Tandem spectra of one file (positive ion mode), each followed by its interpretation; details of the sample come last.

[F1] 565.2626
[120.0807,100] C8H10N+|[132.0654,90] C5H10NO3+|[203.1181,37] C12H15N2O+|[269.1248,57] C11H17N4O4+|[279.1343,29] C14H19N2O4+|[332.1605,33] C17H22N3O4+|[388.1983,56]|[406.2088,62]|[416.1933,62]|[434.2036,73] C20H28N5O6+
Annotation: Ion C25H37N6O9+, likely [M+H]+ of C25H36N6O9; structure open. Confidence 0.99. RT 2.8 min.

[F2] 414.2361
[70.0652,100] C4H8N+|[86.0965,11] C5H12N+|[101.0711,9] C4H9N2O+|[127.0867,60] C6H11N2O+|[155.0817,31] C7H11N2O2+|[183.1496,9] C10H19N2O+|[229.1553,56] C11H21N2O3+|[244.1298,7] C10H18N3O4+|[286.1770,22] C13H24N3O4+|[396.2253,4] C18H30N5O5+ (loss of H2O)
Annotation: Ion C18H32N5O6+, likely [M+H]+ of C18H31N5O6; structure open. Likely class: Polypeptides. Confidence 0.92. RT 2.8 min.

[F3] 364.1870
[70.0650,100] C4H8N+|[108.0443,27] C6H6NO+|[110.0963,32] C7H12N+|[120.0807,18] C8H10N+|[126.0912,20] C7H12NO+|[127.1228,15] C7H15N2+|[182.0812,18] C9H12NO3+|[205.0972,76] C11H13N2O2+|[217.1183,20] C9H17N2O4+|[336.1917,21] C17H26N3O4+ (loss of CO)
Annotation: Ion formula C18H26N3O5+; adduct and structure open. Confidence 0.92. RT 2.8 min.

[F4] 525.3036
[70.0651,100] C4H8N+|[72.0807,27] C4H10N+|[127.0866,73] C6H11N2O+|[155.0816,61] C7H11N2O2+|[169.1337,88] C9H17N2O+|[197.1286,30] C10H17N2O2+|[254.1503,61] C12H20N3O3+|[272.1611,48] C12H22N3O4+|[329.1823,63] C14H25N4O5+|[525.3022,31] C24H41N6O7+ precursor
Annotation: Ion C24H41N6O7+, likely [M+H]+ of C24H40N6O7; structure open. Likely class: Polypeptides. Confidence 0.93. RT 2.8 min.
Possible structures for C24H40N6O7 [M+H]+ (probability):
  18% CC(C)C(NC(=O)C1CCCN1C(=O)CNC(=O)C(NC(=O)C1CCCN1C(=O)CN)C(C)C)C(=O)O (in silico)
  82% something else

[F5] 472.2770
[72.0807,32] C4H10N+|[86.0600,47] C4H8NO+|[86.0964,23] C5H12N+|[129.1023,26] C6H13N2O+|[143.0816,23] C6H11N2O2+|[171.0767,100] C7H11N2O3+|[199.1445,24] C10H19N2O2+|[270.1456,52] C12H20N3O4+|[355.2348,28] C17H31N4O4+|[359.1932,53] C15H27N4O6+
Annotation: Ion C21H38N5O7+, likely [M+H]+ of C21H37N5O7; structure open. Likely class: Carboxylic acids and derivatives. Confidence 0.93. RT 2.8 min.

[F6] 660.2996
[86.0601,20] C4H8NO+|[127.0867,74] C6H11N2O+|[155.0816,24] C7H11N2O2+|[171.0767,17] C7H11N2O3+|[189.0872,31] C7H13N2O4+|[229.1340,25] C14H17N2O+|[325.1511,20] C14H21N4O5+|[375.1673,14] C18H23N4O5+|[444.2246,39]|[472.2190,100]
Annotation: Ion C30H42N7O10+, likely [M+H]+ of C30H41N7O10; structure open. Confidence 0.99. RT 2.9 min.

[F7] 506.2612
[70.0652,92] C4H8N+|[72.0808,14] C4H10N+|[109.0649,7] C7H9O+|[127.0867,100] C6H11N2O+|[132.0657,33] C5H10NO3+|[136.0759,7] C8H10NO+|[143.1181,24] C7H15N2O+|[155.0816,44] C7H11N2O2+|[279.1347,86] C14H19N2O4+|[336.1560,79] C16H22N3O5+
Annotation: Ion C24H36N5O7+, likely [M+H]+ of C24H35N5O7; structure open. Likely class: Polypeptides. Confidence 1.00. RT 2.9 min.

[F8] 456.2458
[70.0651,76] C4H8N+|[86.0600,12] C4H8NO+|[86.0964,7] C5H12N+|[127.0867,100] C6H11N2O+|[155.0818,33] C7H11N2O2+|[171.0769,7] C7H11N2O3+|[173.0927,8] C7H13N2O3+|[230.1146,10]|[268.1306,4]|[302.1729,15]
Annotation: Ion C20H34N5O7+, likely [M+H]+ of C20H33N5O7; structure open. Likely class: Polypeptides. Confidence 0.95. RT 2.9 min.
Possible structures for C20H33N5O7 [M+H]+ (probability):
  9% CC(C)CC(NC(=O)CNC(=O)C1CC(O)CN1C(=O)C1CCCN1C(=O)CN)C(=O)O (in silico)
  4% CCC(C)C(NC(=O)CNC(=O)C1CC(O)CN1C(=O)C1CCCN1C(=O)CN)C(=O)O (in silico)
  87% something else

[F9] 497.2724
[70.0651,100] C4H8N+|[127.0866,59] C6H11N2O+|[155.0815,27] C7H11N2O2+|[183.1493,32] C10H19N2O+|[212.1032,14] C9H14N3O3+|[297.1923,14] C14H25N4O3+|[325.1870,7] C15H25N4O4+|[354.2133,8] C16H28N5O4+|[422.2397,8] C20H32N5O5+ (loss of C2H5NO2)|[497.2781,9] C22H37N6O7+ precursor
Annotation: Ion C22H37N6O7+, likely [M+H]+ of C22H36N6O7; structure open. Confidence 0.99. RT 2.9 min.

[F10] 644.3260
[86.0963,24] C5H12N+|[143.1179,19] C7H15N2O+|[187.0714,27] C7H11N2O4+|[189.0870,100] C7H13N2O4+|[227.1393,18] C11H19N2O3+|[255.1340,31] C12H19N2O4+|[286.1402,17]|[343.1613,23]|[428.2504,35]|[456.2450,44]
Annotation: Ion C27H46N7O11+, likely [M+H]+ of C27H45N7O11; structure open. Confidence 0.93. RT 2.9 min.

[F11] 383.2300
[70.0651,100] C4H8N+|[86.0964,4] C5H12N+|[127.0866,30] C6H11N2O+|[155.0815,23] C7H11N2O2+|[183.1494,6] C10H19N2O+|[229.1548,58] C11H21N2O3+|[286.1765,11] C13H24N3O4+ (loss of C5H7NO)|[383.2290,3] C18H31N4O5+ precursor
Annotation: Ion C18H31N4O5+, likely [M+H]+ of C18H30N4O5; structure open. Likely class: Polypeptides. Confidence 0.97. RT 3.0 min.
Possible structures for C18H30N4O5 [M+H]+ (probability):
  10% CC(C)CC(NC(=O)C1CCCN1C(=O)C1CCCN1C(=O)CN)C(=O)O (in silico)
  6% CCC(C)C(NC(=O)C1CCCN1C(=O)C1CCCN1C(=O)CN)C(=O)O (in silico)
  84% something else

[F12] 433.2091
[70.0652,29] C4H8N+|[86.0601,70] C4H8NO+|[116.0707,83] C5H10NO2+|[120.0809,60] C8H10N+|[143.0818,21] C6H11N2O2+|[171.0768,45] C7H11N2O3+|[173.0925,100] C7H13N2O3+|[233.1293,32] C13H17N2O2+|[261.1241,22] C14H17N2O3+|[286.1407,92] C12H20N3O5+
Annotation: Ion C21H29N4O6+, likely [M+H]+ of C21H28N4O6; structure open. Confidence 0.99. RT 3.0 min.
Possible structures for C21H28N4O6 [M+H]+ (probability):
  22% NC(Cc1ccccc1)C(=O)N1CC(O)CC1C(=O)NCC(=O)N1CCCC1C(=O)O (in silico)
  78% something else

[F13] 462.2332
[70.0651,5] C4H8N+|[195.0742,5] C7H12N2NaO3+|[262.1527,21] C12H21N3NaO2+|[290.1481,5] C13H21N3NaO3+|[308.1586,8] C13H23N3NaO4+|[319.1742,6] C14H24N4NaO3+|[347.1686,3] C15H24N4NaO4+|[365.1795,59] C15H26N4NaO5+ (loss of C5H7NO)|[418.2426,2] C19H33N5NaO4+ (loss of CO2)|[462.2320,100] C20H33N5NaO6+ precursor
Annotation: Ion C20H33N5NaO6+, likely [M+Na]+ of C20H33N5O6; structure open. Likely class: Polypeptides. Confidence 0.99. RT 3.0 min.
Possible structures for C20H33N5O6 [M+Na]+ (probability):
  13% CC(C)CC(NC(=O)C1CCCN1C(=O)CN)C(=O)NCC(=O)N1CCCC1C(=O)O
  3% CCC(C)C(NC(=O)C1CCCN1C(=O)CN)C(=O)NCC(=O)N1CCCC1C(=O)O
  84% something else

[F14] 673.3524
[86.0600,22] C4H8NO+|[171.0764,100] C7H11N2O3+|[188.1029,30] C7H14N3O3+|[242.1499,31] C11H20N3O3+|[270.1450,78] C12H20N3O4+|[341.1819,47]|[412.2556,20]|[440.2502,27]|[503.2448,90] C20H35N6O9+|[511.2861,19]
Annotation: Ion C28H49N8O11+, likely [M+H]+ of C28H48N8O11; structure open. Confidence 0.93. RT 3.0 min.

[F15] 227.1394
[68.0495,56] C4H6N+|[69.0699,17] C5H9+|[70.0651,11] C4H8N+|[86.0601,43] C4H8NO+|[86.0964,100] C5H12N+|[113.0710,28] C5H9N2O+|[114.0550,13] C5H8NO2+|[153.1387,9] C9H17N2+ (loss of C2H2O3)|[181.1339,13] C10H17N2O+ (loss of CH2O2)|[227.1395,10] C11H19N2O3+ precursor
Annotation: Ion formula C11H19N2O3+; adduct and structure open. Likely class: Carboxylic acids and derivatives. Confidence 1.00. RT 3.0 min.

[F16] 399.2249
[70.0652,100] C4H8N+|[86.0601,26] C4H8NO+|[127.0867,25] C6H11N2O+|[143.0817,21] C6H11N2O2+|[155.0817,11] C7H11N2O2+|[171.0767,26] C7H11N2O3+|[183.1496,5] C10H19N2O+|[229.1551,99] C11H21N2O3+|[286.1768,11] C13H24N3O4+|[399.2242,6] C18H31N4O6+ precursor
Annotation: Ion C18H31N4O6+, likely [M+H]+ of C18H30N4O6; structure open. Confidence 0.99. RT 3.0 min.

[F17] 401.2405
[70.0651,18] C4H8N+|[72.0807,16] C4H10N+|[86.0599,100] C4H8NO+|[86.0963,94] C5H12N+|[132.0654,53] C5H10NO3+|[143.0814,19] C6H11N2O2+|[171.0765,35] C7H11N2O3+|[199.1441,11] C10H19N2O2+|[231.1340,23] C10H19N2O4+|[288.1556,54] C12H22N3O5+
Annotation: Ion C18H33N4O6+, likely [M+H]+ of C18H32N4O6; structure open. Likely class: Carboxylic acids and derivatives. Confidence 0.94. RT 3.0 min.

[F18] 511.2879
[70.0652,100] C4H8N+|[127.0867,43] C6H11N2O+|[155.0817,21] C7H11N2O2+|[173.0924,13] C7H13N2O3+|[183.1495,63] C10H19N2O+|[226.1192,18] C10H16N3O3+|[311.2086,28] C15H27N4O3+|[368.2299,12] C17H30N5O4+|[383.2298,12] C18H31N4O5+|[396.2252,20] C18H30N5O5+
Annotation: Ion C23H39N6O7+, likely [M+H]+ of C23H38N6O7; structure open. Likely class: Polypeptides. Confidence 0.99. RT 3.0 min.

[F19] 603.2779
[86.0600,20] C4H8NO+|[127.0866,100] C6H11N2O+|[128.0900,24]|[155.0816,30] C7H11N2O2+|[171.0766,23] C7H11N2O3+|[229.1340,16] C14H17N2O+|[230.1372,14]|[445.2275,32]|[472.2188,18] C23H30N5O6+|[473.2218,79]
Annotation: Ion C28H39N6O9+, likely [M+H]+ of C28H38N6O9; structure open. Confidence 0.98. RT 3.0 min.

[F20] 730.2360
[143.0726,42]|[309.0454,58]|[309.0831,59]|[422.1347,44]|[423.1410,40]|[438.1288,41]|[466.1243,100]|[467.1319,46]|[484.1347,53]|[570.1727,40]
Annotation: Unassigned. RT 3.0 min.

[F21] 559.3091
[86.0600,38] C4H8NO+|[143.0815,20] C6H11N2O2+|[143.1180,12] C7H15N2O+|[171.0765,56] C7H11N2O3+|[201.1234,31] C9H17N2O3+|[219.1340,24] C9H19N2O4+|[258.1452,13] C11H20N3O4+|[272.1244,47] C11H18N3O5+|[371.1927,44] C16H27N4O6+|[389.2034,100] C16H29N4O7+
Annotation: Ion C24H43N6O9+, likely [M+H]+ of C24H42N6O9; structure open. Confidence 0.99. RT 3.0 min.

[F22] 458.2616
[70.0651,70] C4H8N+|[72.0807,15] C4H10N+|[84.0807,7] C5H10N+|[86.0964,5] C5H12N+|[127.0865,80] C6H11N2O+|[155.0814,47] C7H11N2O2+|[159.1128,37] C7H15N2O2+|[187.1077,6] C8H15N2O3+|[215.1390,100] C10H19N2O3+|[272.1606,94] C12H22N3O4+
Annotation: Ion C20H36N5O7+, likely [M+H]+ of C20H35N5O7; structure open. Likely class: Polypeptides. Confidence 0.99. RT 3.0 min.
Possible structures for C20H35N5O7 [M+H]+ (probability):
  17% CC(C)C(NC(=O)C1CCCN1C(=O)CNC(=O)C(NC(=O)C(N)CO)C(C)C)C(=O)O (in silico)
  83% something else

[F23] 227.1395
[56.0495,3]|[69.0334,2]|[70.0651,100] C4H8N+|[84.0443,5] C4H6NO+|[86.0964,5] C5H12N+|[125.0710,36] C6H9N2O+|[153.1025,9] C8H13N2O+ (loss of C3H6O2)|[181.0977,26] C9H13N2O2+ (loss of C2H6O)
Annotation: Ion C11H19N2O3+, likely [M+H]+ of C11H18N2O3; structure open. Likely class: Carboxylic acids and derivatives. Confidence 0.88. RT 3.1 min.

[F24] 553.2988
[171.0768,79] C7H11N2O3+|[173.0925,27] C7H13N2O3+|[183.1496,100] C10H19N2O+|[268.1300,25] C12H18N3O4+|[353.2187,77] C17H29N4O4+|[381.2143,40] C18H29N4O5+|[383.2299,25] C18H31N4O5+|[410.2405,22] C19H32N5O5+|[438.2352,37] C20H32N5O6+|[553.2988,34] C25H41N6O8+ precursor
Annotation: Ion C25H41N6O8+, likely [M+H]+ of C25H40N6O8; structure open. Confidence 0.92. RT 3.1 min.

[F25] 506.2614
[70.0651,100] C4H8N+|[86.0964,12] C5H12N+|[127.0867,39] C6H11N2O+|[136.0759,17] C8H10NO+|[155.0816,21] C7H11N2O2+|[233.1289,48] C13H17N2O2+|[239.1031,19] C11H15N2O4+|[261.1239,17] C14H17N2O3+|[336.1558,49] C16H22N3O5+|[393.1776,15] C18H25N4O6+
Annotation: Ion C24H36N5O7+, likely [M+H]+ of C24H35N5O7; structure open. Likely class: Polypeptides. Confidence 0.98. RT 3.1 min.

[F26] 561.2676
[86.0600,13] C4H8NO+|[127.0866,100] C6H11N2O+|[132.0656,19] C5H10NO3+|[155.0815,43] C7H11N2O2+|[171.0766,15] C7H11N2O3+|[226.1189,21] C10H16N3O3+|[242.1138,11] C10H16N3O4+|[396.1880,27] C17H26N5O6+|[402.2138,23]|[430.2086,22] C21H28N5O5+
Annotation: Ion C26H37N6O8+, likely [M+H]+ of C26H36N6O8; structure open. Likely class: Polypeptides. Confidence 0.93. RT 3.1 min.

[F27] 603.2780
[86.0600,18] C4H8NO+|[127.0866,100] C6H11N2O+|[155.0815,31] C7H11N2O2+|[171.0766,21] C7H11N2O3+|[229.1340,22] C14H17N2O+|[318.1452,14] C16H20N3O4+|[325.1510,22] C14H21N4O5+|[444.2245,38]|[472.2190,96] C23H30N5O6+|[603.2772,14] C28H39N6O9+ precursor
Annotation: Ion C28H39N6O9+, likely [M+H]+ of C28H38N6O9; structure open. Confidence 0.99. RT 3.1 min.
Possible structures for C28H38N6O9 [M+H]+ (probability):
  17% NCC(=O)N1CCCC1C(=O)N1CC(O)CC1C(=O)NCC(=O)NC(Cc1ccccc1)C(=O)N1CC(O)CC1C(=O)O (in silico)
  3% NCC(=O)N1CCCC1C(=O)NC(Cc1ccc(O)cc1)C(=O)NCC(=O)N1CCCC1C(=O)N1CC(O)CC1C(=O)O
  80% something else

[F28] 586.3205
[86.0599,21] C4H8NO+|[143.0815,17] C6H11N2O2+|[171.0765,100] C7H11N2O3+|[188.1030,19] C7H14N3O3+|[242.1502,22] C11H20N3O3+|[270.1452,74] C12H20N3O4+|[341.1821,39]|[412.2564,16] C19H34N5O5+|[416.2146,85] C17H30N5O7+|[440.2507,23] C20H34N5O6+
Annotation: Ion C25H44N7O9+, likely [M+H]+ of C25H43N7O9; structure open. Confidence 0.97. RT 3.1 min.

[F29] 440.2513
[70.0651,100] C4H8N+|[71.0685,21]|[127.0866,65] C6H11N2O+|[128.0900,23]|[155.0815,27] C7H11N2O2+|[156.0849,13]|[229.1551,36] C11H21N2O3+|[230.1582,39]|[287.1799,11]|[423.2430,11]
Annotation: Ion C20H34N5O6+, likely [M+H]+ of C20H33N5O6; structure open. Likely class: Polypeptides. Confidence 0.94. RT 3.1 min.

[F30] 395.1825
[70.0651,13] C4H8N+|[116.0706,37] C5H10NO2+|[120.0808,22] C8H10N+|[171.0806,13] C12H11O+|[198.0915,41] C13H12NO+|[216.1024,14] C13H14NO2+|[234.1128,100] C13H16NO3+|[263.1394,16] C14H19N2O3+|[341.1500,27] C19H21N2O4+ (loss of 3 H2O)|[359.1605,22] C19H23N2O5+ (loss of 2 H2O)
Annotation: Ion C19H27N2O7+, likely [M+H]+ of C19H26N2O7; structure open. Likely class: Carboxylic acids and derivatives. Confidence 0.96. RT 3.1 min.

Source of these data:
Species: Burkholderia
Mass spectrometer: Orbitrap ID-X
Study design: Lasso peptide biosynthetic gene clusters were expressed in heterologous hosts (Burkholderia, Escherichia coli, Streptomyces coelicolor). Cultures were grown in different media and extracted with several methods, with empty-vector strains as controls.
Extract: butanol
Medium: 2S4G
Method: Orbitrap ID-X LC-MS/MS
Title: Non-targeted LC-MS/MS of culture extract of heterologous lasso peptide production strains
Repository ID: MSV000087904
